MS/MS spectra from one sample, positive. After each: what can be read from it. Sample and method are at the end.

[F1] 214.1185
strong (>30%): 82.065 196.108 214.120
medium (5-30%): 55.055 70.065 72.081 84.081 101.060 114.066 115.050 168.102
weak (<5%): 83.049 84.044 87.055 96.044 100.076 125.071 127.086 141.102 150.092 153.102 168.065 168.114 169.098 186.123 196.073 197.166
Ion formula C9H16N3O3+; adduct and structure open. RT 0.4 min.
Peak assignments: 214.120 C9H16N3O3+ precursor; 196.108 C9H14N3O2+; 168.065 C8H10NO3+; 115.050 C4H7N2O2+; 114.066 C4H8N3O+; 101.060 C5H9O2+; 100.076 C5H10NO+; 84.081 C5H10N+; 82.065 C5H8N+; 72.081 C4H10N+; 70.065 C4H8N+; 55.055 C4H7+

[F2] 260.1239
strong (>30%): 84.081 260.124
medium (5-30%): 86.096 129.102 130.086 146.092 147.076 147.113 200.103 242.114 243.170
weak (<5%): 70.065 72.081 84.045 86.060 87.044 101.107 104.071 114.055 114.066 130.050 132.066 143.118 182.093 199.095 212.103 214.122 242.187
C10H18N3O5+; most likely C10H17N3O5 as [M+H]+. No structure assigned. Class: Carboxylic acids and derivatives. RT 0.4 min.
Peak assignments: 260.124 C10H18N3O5+ precursor; 242.114 C10H16N3O4+; 200.103 C8H14N3O3+; 182.093 C8H12N3O2+; 147.113 C6H15N2O2+; 147.076 C5H11N2O3+; 146.092 C5H12N3O2+; 130.086 C6H12NO2+; 130.050 C5H8NO3+; 129.102 C6H13N2O+; 114.066 C4H8N3O+; 101.107 C5H13N2+; 87.044 C4H7O2+; 86.096 C5H12N+; 86.060 C4H8NO+; 84.081 C5H10N+; 72.081 C4H10N+; 70.065 C4H8N+

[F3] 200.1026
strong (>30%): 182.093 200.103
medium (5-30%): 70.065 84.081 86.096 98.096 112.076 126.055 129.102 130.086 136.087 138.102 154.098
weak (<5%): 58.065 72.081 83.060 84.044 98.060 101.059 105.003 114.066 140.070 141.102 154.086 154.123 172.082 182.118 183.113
Ion formula probably C8H14N3O3+. RT 0.4 min.
Peak assignments: 200.103 C8H14N3O3+ precursor; 182.093 C8H12N3O2+; 154.098 C7H12N3O+; 138.102 C7H12N3+; 136.087 C7H10N3+; 130.086 C6H12NO2+; 129.102 C6H13N2O+; 126.055 C6H8NO2+; 112.076 C6H10NO+; 101.059 C5H9O2+; 98.096 C6H12N+; 98.060 C5H8NO+; 86.096 C5H12N+; 84.081 C5H10N+; 84.044 C4H6NO+; 83.060 C4H7N2+; 70.065 C4H8N+; 58.065 C3H8N+

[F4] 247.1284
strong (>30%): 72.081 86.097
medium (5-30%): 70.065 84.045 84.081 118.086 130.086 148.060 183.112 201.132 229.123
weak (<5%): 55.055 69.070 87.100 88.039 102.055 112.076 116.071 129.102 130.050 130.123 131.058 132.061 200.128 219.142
C10H19N2O5+; most likely C10H18N2O5 as [M+H]+. No structure assigned. Class: Carboxylic acids and derivatives. RT 0.4 min.
Peak assignments: 148.060 C5H10NO4+; 130.086 C6H12NO2+; 130.050 C5H8NO3+; 118.086 C5H12NO2+; 102.055 C4H8NO2+; 86.097 C5H12N+; 84.081 C5H10N+; 84.045 C4H6NO+; 72.081 C4H10N+; 70.065 C4H8N+
Chance of each structure for C10H18N2O5 [M+H]+: H-glu-val-oh, CC(C)C(NC(=O)C(N)CCC(=O)O)C(=O)O (49%); gamma-glutamylvaline, CC(C)C(NC(=O)CCC(N)C(=O)O)C(=O)O (9%); other (42%)

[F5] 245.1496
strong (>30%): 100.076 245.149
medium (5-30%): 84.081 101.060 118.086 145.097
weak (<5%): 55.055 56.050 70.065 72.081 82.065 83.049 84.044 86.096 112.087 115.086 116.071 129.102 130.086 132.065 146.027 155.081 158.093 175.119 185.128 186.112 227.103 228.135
Ion formula C11H21N2O4+; adduct and structure open. RT 0.4 min.
Peak assignments: 245.149 C11H21N2O4+ precursor; 186.112 C9H16NO3+; 145.097 C6H13N2O2+; 129.102 C6H13N2O+; 118.086 C5H12NO2+; 116.071 C5H10NO2+; 115.086 C5H11N2O+; 101.060 C5H9O2+; 100.076 C5H10NO+; 86.096 C5H12N+; 84.081 C5H10N+; 84.044 C4H6NO+; 83.049 C5H7O+; 70.065 C4H8N+; 56.050 C3H6N+; 55.055 C4H7+

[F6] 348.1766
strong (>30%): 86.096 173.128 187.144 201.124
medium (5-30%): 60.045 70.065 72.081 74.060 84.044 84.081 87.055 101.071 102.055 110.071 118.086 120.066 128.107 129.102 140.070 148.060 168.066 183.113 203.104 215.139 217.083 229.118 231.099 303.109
C14H26N3O7+; most likely C14H25N3O7 as [M+H]+. No structure assigned. Class: Polypeptides. RT 0.5 min.
Peak assignments: 231.099 C12H13N3O2+•; 229.118 C10H17N2O4+; 215.139 C10H19N2O3+; 203.104 C8H15N2O4+; 201.124 C9H17N2O3+; 187.144 C9H19N2O2+; 183.113 C9H15N2O2+; 173.128 C8H17N2O2+; 168.066 C8H10NO3+; 148.060 C5H10NO4+; 140.070 C7H10NO2+; 129.102 C6H13N2O+; 128.107 C7H14NO+; 120.066 C4H10NO3+; 118.086 C5H12NO2+; 110.071 C5H8N3+; 102.055 C4H8NO2+; 101.071 C4H9N2O+; 87.055 C3H7N2O+; 86.096 C5H12N+; 84.081 C5H10N+; 84.044 C4H6NO+; 74.060 C3H8NO+; 72.081 C4H10N+; 70.065 C4H8N+; 60.045 C2H6NO+
Chance of each structure for C14H25N3O7 [M+H]+: Leu-Ser-Glu, CC(C)CC(N)C(=O)NC(CO)C(=O)NC(CCC(=O)O)C(=O)O (14%); other (86%)

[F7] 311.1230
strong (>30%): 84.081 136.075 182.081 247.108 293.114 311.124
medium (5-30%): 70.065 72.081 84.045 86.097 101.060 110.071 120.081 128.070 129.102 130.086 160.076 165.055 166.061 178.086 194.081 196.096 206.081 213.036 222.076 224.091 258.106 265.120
Ion formula C14H19N2O6+; adduct and structure open. Class: Carboxylic acids and derivatives. RT 0.5 min.
Peak assignments: 311.124 C14H19N2O6+ precursor; 293.114 C14H17N2O5+; 265.120 C13H17N2O4+; 247.108 C13H15N2O3+; 224.091 C11H14NO4+; 222.076 C11H12NO4+; 206.081 C11H12NO3+; 194.081 C10H12NO3+; 182.081 C9H12NO3+; 178.086 C10H12NO2+; 165.055 C9H9O3+; 160.076 C10H10NO+; 136.075 C8H10NO+; 130.086 C6H12NO2+; 129.102 C6H13N2O+; 128.070 C6H10NO2+; 120.081 C8H10N+; 101.060 C5H9O2+; 86.097 C5H12N+; 84.081 C5H10N+; 84.045 C4H6NO+; 72.081 C4H10N+; 70.065 C4H8N+

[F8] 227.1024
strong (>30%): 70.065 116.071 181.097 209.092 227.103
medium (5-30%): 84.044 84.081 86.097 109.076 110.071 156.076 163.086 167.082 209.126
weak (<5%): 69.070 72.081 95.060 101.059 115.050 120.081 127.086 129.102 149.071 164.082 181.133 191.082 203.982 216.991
Ion formula C10H15N2O4+; adduct and structure open. Class: Carboxylic acids and derivatives. RT 0.5 min.
Peak assignments: 227.103 C10H15N2O4+ precursor; 209.092 C10H13N2O3+; 181.097 C9H13N2O2+; 167.082 C8H11N2O2+; 163.086 C9H11N2O+; 149.071 C8H9N2O+; 129.102 C6H13N2O+; 116.071 C5H10NO2+; 115.050 C4H7N2O2+; 109.076 C6H9N2+; 86.097 C5H12N+; 84.081 C5H10N+; 84.044 C4H6NO+; 72.081 C4H10N+; 70.065 C4H8N+

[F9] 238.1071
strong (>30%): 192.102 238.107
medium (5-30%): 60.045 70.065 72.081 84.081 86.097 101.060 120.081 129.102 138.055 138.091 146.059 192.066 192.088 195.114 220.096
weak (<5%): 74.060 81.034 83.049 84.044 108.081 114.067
C12H16NO4+; most likely C12H15NO4 as [M+H]+. No structure assigned. RT 0.5 min.
Peak assignments: 238.107 C12H16NO4+ precursor; 220.096 C12H14NO3+; 192.102 C11H14NO2+; 192.066 C10H10NO3+; 146.059 C9H8NO+; 138.091 C8H12NO+; 138.055 C7H8NO2+; 120.081 C8H10N+; 108.081 C7H10N+; 101.060 C5H9O2+; 86.097 C5H12N+; 84.081 C5H10N+; 84.044 C4H6NO+; 83.049 C5H7O+; 81.034 C5H5O+; 74.060 C3H8NO+; 72.081 C4H10N+; 70.065 C4H8N+; 60.045 C2H6NO+

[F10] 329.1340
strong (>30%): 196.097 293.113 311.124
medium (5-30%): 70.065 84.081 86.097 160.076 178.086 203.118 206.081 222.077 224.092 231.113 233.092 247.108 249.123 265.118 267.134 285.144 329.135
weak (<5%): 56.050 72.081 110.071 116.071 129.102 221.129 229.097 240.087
C14H21N2O7+; most likely C14H20N2O7 as [M+H]+. No structure assigned. RT 0.5 min.
Peak assignments: 329.135 C14H21N2O7+ precursor; 311.124 C14H19N2O6+; 293.113 C14H17N2O5+; 285.144 C13H21N2O5+; 267.134 C13H19N2O4+; 265.118 C13H17N2O4+; 249.123 C13H17N2O3+; 247.108 C13H15N2O3+; 233.092 C12H13N2O3+; 231.113 C13H15N2O2+; 229.097 C13H13N2O2+; 224.092 C11H14NO4+; 222.077 C11H12NO4+; 206.081 C11H12NO3+; 203.118 C12H15N2O+; 196.097 C10H14NO3+; 178.086 C10H12NO2+; 160.076 C10H10NO+; 129.102 C6H13N2O+; 86.097 C5H12N+; 84.081 C5H10N+; 72.081 C4H10N+; 70.065 C4H8N+

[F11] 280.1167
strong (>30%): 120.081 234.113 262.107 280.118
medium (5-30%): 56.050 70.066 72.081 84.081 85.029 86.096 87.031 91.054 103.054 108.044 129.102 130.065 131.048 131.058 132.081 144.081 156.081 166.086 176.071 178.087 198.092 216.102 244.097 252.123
Ion formula C14H18NO5+; adduct and structure open. Class: Carboxylic acids and derivatives. RT 0.5 min.
Peak assignments: 280.118 C14H18NO5+ precursor; 262.107 C14H16NO4+; 252.123 C13H18NO4+; 244.097 C14H14NO3+; 234.113 C13H16NO3+; 216.102 C13H14NO2+; 198.092 C13H12NO+; 178.087 C10H12NO2+; 176.071 C10H10NO2+; 166.086 C9H12NO2+; 156.081 C11H10N+; 144.081 C10H10N+; 132.081 C9H10N+; 131.048 C9H7O+; 130.065 C9H8N+; 120.081 C8H10N+; 108.044 C6H6NO+; 103.054 C8H7+; 91.054 C7H7+; 86.096 C5H12N+; 85.029 C4H5O2+; 84.081 C5H10N+; 72.081 C4H10N+; 70.066 C4H8N+; 56.050 C3H6N+
Chance of each structure for C14H19NO6 [M+H-H2O]+: O=C(O)C(Cc1ccccc1)NCC(=O)C(O)C(O)CO (27%); O=C(O)C(Cc1ccccc1)NCC1(O)OCC(O)C1O (11%); other (62%)

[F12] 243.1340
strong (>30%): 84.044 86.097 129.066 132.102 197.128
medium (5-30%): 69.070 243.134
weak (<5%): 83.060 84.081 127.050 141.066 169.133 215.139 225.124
Ion formula C11H19N2O4+; adduct and structure open. Class: Carboxylic acids and derivatives. RT 0.5 min.
Peak assignments: 243.134 C11H19N2O4+ precursor; 197.128 C10H17N2O2+; 169.133 C9H17N2O+; 132.102 C6H14NO2+; 129.066 C5H9N2O2+; 86.097 C5H12N+; 84.044 C4H6NO+; 69.070 C5H9+

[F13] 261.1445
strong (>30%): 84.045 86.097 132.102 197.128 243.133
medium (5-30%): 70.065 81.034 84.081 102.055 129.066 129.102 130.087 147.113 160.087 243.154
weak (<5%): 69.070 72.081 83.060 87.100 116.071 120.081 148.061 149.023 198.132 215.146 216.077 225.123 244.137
C11H21N2O5+; most likely C11H20N2O5 as [M+H]+. No structure assigned. Class: Carboxylic acids and derivatives. RT 0.5 min.
Peak assignments: 243.133 C11H19N2O4+; 225.123 C11H17N2O3+; 197.128 C10H17N2O2+; 148.061 C5H10NO4+; 147.113 C6H15N2O2+; 132.102 C6H14NO2+; 130.087 C6H12NO2+; 129.102 C6H13N2O+; 129.066 C5H9N2O2+; 120.081 C8H10N+; 102.055 C4H8NO2+; 86.097 C5H12N+; 84.081 C5H10N+; 84.045 C4H6NO+; 83.060 C4H7N2+; 81.034 C5H5O+; 72.081 C4H10N+; 70.065 C4H8N+; 69.070 C5H9+
Chance of each structure for C11H20N2O5 [M+H]+: glutamylisoleucine, CCC(C)C(NC(=O)C(N)CCC(=O)O)C(=O)O (43%); Glu-Leu, CC(C)CC(NC(=O)C(N)CCC(=O)O)C(=O)O (3%); gamma-Glu-Ile, CCC(C)C(NC(=O)CCC(N)C(=O)O)C(=O)O (3%); other (51%)

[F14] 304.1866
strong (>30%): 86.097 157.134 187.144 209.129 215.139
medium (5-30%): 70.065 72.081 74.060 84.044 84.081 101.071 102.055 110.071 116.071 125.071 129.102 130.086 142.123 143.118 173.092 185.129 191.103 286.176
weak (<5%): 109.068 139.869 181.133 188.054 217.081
C13H26N3O5+; most likely C13H25N3O5 as [M+H]+. No structure assigned. Class: Polypeptides. RT 0.6 min.
Peak assignments: 286.176 C13H24N3O4+; 215.139 C10H19N2O3+; 209.129 C11H17N2O2+; 191.103 C7H15N2O4+; 187.144 C9H19N2O2+; 185.129 C9H17N2O2+; 181.133 C10H17N2O+; 173.092 C7H13N2O3+; 157.134 C8H17N2O+; 143.118 C7H15N2O+; 142.123 C8H16NO+; 130.086 C6H12NO2+; 129.102 C6H13N2O+; 125.071 C6H9N2O+; 116.071 C5H10NO2+; 110.071 C5H8N3+; 102.055 C4H8NO2+; 101.071 C4H9N2O+; 86.097 C5H12N+; 84.081 C5H10N+; 84.044 C4H6NO+; 74.060 C3H8NO+; 72.081 C4H10N+; 70.065 C4H8N+
Chance of each structure for C13H25N3O5 [M+H]+: Ile-Ala-Thr, CCC(C)C(N)C(=O)NC(C)C(=O)NC(C(=O)O)C(C)O (23%); Leu-Ala-Thr, CC(C)CC(N)C(=O)NC(C)C(=O)NC(C(=O)O)C(C)O (6%); other (71%)

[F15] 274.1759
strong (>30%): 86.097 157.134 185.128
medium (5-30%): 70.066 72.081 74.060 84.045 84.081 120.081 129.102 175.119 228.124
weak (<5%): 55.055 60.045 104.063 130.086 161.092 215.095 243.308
C12H24N3O4+; most likely C12H23N3O4 as [M+H]+. No structure assigned. Class: Polypeptides. RT 0.6 min.
Peak assignments: 228.124 C11H18NO4+; 185.128 C9H17N2O2+; 161.092 C6H13N2O3+; 157.134 C8H17N2O+; 130.086 C6H12NO2+; 129.102 C6H13N2O+; 120.081 C8H10N+; 86.097 C5H12N+; 84.081 C5H10N+; 84.045 C4H6NO+; 74.060 C3H8NO+; 72.081 C4H10N+; 70.066 C4H8N+
Chance of each structure for C12H23N3O4 [M+H]+: Ile-Ala-Ala, CCC(C)C(N)C(=O)NC(C)C(=O)NC(C)C(=O)O (15%); Leu-Ala-Ala, CC(C)CC(N)C(=O)NC(C)C(=O)NC(C)C(=O)O (11%); other (74%)

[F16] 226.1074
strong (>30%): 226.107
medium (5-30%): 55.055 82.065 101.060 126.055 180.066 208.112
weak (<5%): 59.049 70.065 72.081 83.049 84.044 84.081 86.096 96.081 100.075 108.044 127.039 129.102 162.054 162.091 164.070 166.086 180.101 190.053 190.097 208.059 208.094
C11H16NO4+; most likely C11H15NO4 as [M+H]+. No structure assigned. RT 0.6 min.
Peak assignments: 226.107 C11H16NO4+ precursor; 180.066 C9H10NO3+; 166.086 C9H12NO2+; 164.070 C9H10NO2+; 162.091 C10H12NO+; 162.054 C9H8NO2+; 127.039 C6H7O3+; 126.055 C6H8NO2+; 108.044 C6H6NO+; 101.060 C5H9O2+; 100.075 C5H10NO+; 96.081 C6H10N+; 86.096 C5H12N+; 84.081 C5H10N+; 84.044 C4H6NO+; 83.049 C5H7O+; 82.065 C5H8N+; 72.081 C4H10N+; 70.065 C4H8N+; 59.049 C3H7O+; 55.055 C4H7+
Chance of each structure for C11H15NO4 [M+H]+: 5-(3-hydroxy-2-methyl-4-oxo-1-pyridinyl)pentanoic acid, Cc1c(O)c(=O)ccn1CCCCC(=O)O (4%); Cc1cc(O)cc(=O)n1CCCCC(=O)O (in silico) (4%); 4-(3,4-dimethyl-2,5-dioxopyrrol-1-yl)pentanoic acid, CC1=C(C)C(=O)N(C(C)CCC(=O)O)C1=O (3%); other (89%)

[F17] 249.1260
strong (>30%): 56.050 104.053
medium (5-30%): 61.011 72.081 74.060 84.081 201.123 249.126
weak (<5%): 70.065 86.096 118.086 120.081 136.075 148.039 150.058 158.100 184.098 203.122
Putatively met-val (C10H20N2O3S, [M+H]+): CSCCC(N)C(=O)NC(C(=O)O)C(C)C. Belongs to Carboxylic acids and derivatives. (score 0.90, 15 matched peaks). RT 0.6 min.
Peak assignments: 249.126 C10H21N2O3S+ precursor; 203.122 C9H19N2OS+; 201.123 C9H17N2O3+; 184.098 C9H14NO3+; 158.100 C8H16NS+; 136.075 C8H10NO+; 120.081 C8H10N+; 118.086 C5H12NO2+ from *NC(C(=O)O)C(C)C; 104.053 C4H10NS+ from *C(N)CCSC; 86.096 C5H12N+; 84.081 C5H10N+; 74.060 C3H8NO+; 72.081 C4H10N+ valine immonium; 70.065 C4H8N+; 61.011 C2H5S+; 56.050 C3H6N+

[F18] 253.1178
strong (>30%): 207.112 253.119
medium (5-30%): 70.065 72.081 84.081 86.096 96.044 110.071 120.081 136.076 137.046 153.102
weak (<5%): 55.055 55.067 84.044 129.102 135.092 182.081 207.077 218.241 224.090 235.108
Ion formula C12H17N2O4+; adduct and structure open. Class: Carboxylic acids and derivatives. RT 0.6 min.
Peak assignments: 253.119 C12H17N2O4+ precursor; 235.108 C12H15N2O3+; 207.112 C11H15N2O2+; 207.077 C10H11N2O3+; 182.081 C9H12NO3+; 153.102 C8H13N2O+; 136.076 C8H10NO+; 135.092 C8H11N2+; 129.102 C6H13N2O+; 120.081 C8H10N+; 96.044 C5H6NO+; 86.096 C5H12N+; 84.081 C5H10N+; 84.044 C4H6NO+; 72.081 C4H10N+; 70.065 C4H8N+; 55.055 C4H7+
Chance of each structure for C12H16N2O4 [M+H]+: 3-methyl-2-[(2-pyridin-3-yloxyacetyl)amino]butanoic acid, CC(C)C(NC(=O)COc1cccnc1)C(=O)O (16%); other (84%)

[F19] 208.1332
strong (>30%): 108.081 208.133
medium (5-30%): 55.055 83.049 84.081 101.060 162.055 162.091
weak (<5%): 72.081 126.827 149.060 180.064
Ion formula C12H18NO2+; adduct and structure open. RT 0.6 min.
Peak assignments: 208.133 C12H18NO2+ precursor; 162.091 C10H12NO+; 149.060 C9H9O2+; 108.081 C7H10N+; 101.060 C5H9O2+; 84.081 C5H10N+; 83.049 C5H7O+; 72.081 C4H10N+; 55.055 C4H7+

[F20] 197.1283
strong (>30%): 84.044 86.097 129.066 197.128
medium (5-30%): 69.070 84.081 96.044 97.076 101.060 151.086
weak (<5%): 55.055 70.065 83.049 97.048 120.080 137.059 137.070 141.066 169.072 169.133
Ion formula C10H17N2O2+; adduct and structure open. Class: Carboxylic acids and derivatives. RT 0.6 min.
Peak assignments: 197.128 C10H17N2O2+ precursor; 169.133 C9H17N2O+; 151.086 C8H11N2O+; 141.066 C6H9N2O2+; 137.070 C7H9N2O+; 137.059 C8H9O2+; 129.066 C5H9N2O2+; 120.080 C8H10N+; 101.060 C5H9O2+; 97.076 C5H9N2+; 96.044 C5H6NO+; 86.097 C5H12N+; 84.081 C5H10N+; 84.044 C4H6NO+; 83.049 C5H7O+; 70.065 C4H8N+; 69.070 C5H9+; 55.055 C4H7+
Chance of each structure: Fasoracetam, O=C1CCC(C(=O)N2CCCCC2)N1 as [M+H]+ (30%); 4-amino-5-(cyclopentylamino)-5-oxopentanoic acid, NC(CCC(=O)O)C(=O)NC1CCCC1 as [M+H-H2O]+ (3%); other (67%)

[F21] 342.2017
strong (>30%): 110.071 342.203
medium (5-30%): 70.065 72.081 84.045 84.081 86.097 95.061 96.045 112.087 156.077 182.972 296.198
Ion formula C16H28N3O5+; adduct and structure open. This ion alone may not settle the call. RT 0.6 min.
Peak assignments: 342.203 C16H28N3O5+ precursor; 296.198 C15H26N3O3+; 156.077 C6H10N3O2+; 112.087 C5H10N3+; 110.071 C5H8N3+; 96.045 C5H6NO+; 95.061 C5H7N2+; 86.097 C5H12N+; 84.081 C5H10N+; 84.045 C4H6NO+; 72.081 C4H10N+; 70.065 C4H8N+

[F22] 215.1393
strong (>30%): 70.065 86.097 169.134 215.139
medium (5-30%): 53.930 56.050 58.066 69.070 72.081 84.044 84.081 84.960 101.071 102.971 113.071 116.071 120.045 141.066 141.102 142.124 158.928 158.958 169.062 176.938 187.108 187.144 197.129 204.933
C10H19N2O3+; most likely C10H18N2O3 as [M+H]+. No structure assigned. RT 0.7 min.
Peak assignments: 215.139 C10H19N2O3+ precursor; 197.129 C10H17N2O2+; 187.144 C9H19N2O2+; 187.108 C8H15N2O3+; 169.134 C9H17N2O+; 141.102 C7H13N2O+; 141.066 C6H9N2O2+; 120.045 C7H6NO+; 116.071 C5H10NO2+; 113.071 C5H9N2O+; 101.071 C4H9N2O+; 86.097 C5H12N+; 84.081 C5H10N+; 84.044 C4H6NO+; 72.081 C4H10N+; 70.065 C4H8N+; 69.070 C5H9+; 58.066 C3H8N+; 56.050 C3H6N+

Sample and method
Organism: Homo sapiens
Instrument: Q Exactive
Treatment: Rox diet
Clinical group: rheumatoid arthritis
Material: feces
Project: Pilot Data - Human Rheumatoid arthritis
Keywords: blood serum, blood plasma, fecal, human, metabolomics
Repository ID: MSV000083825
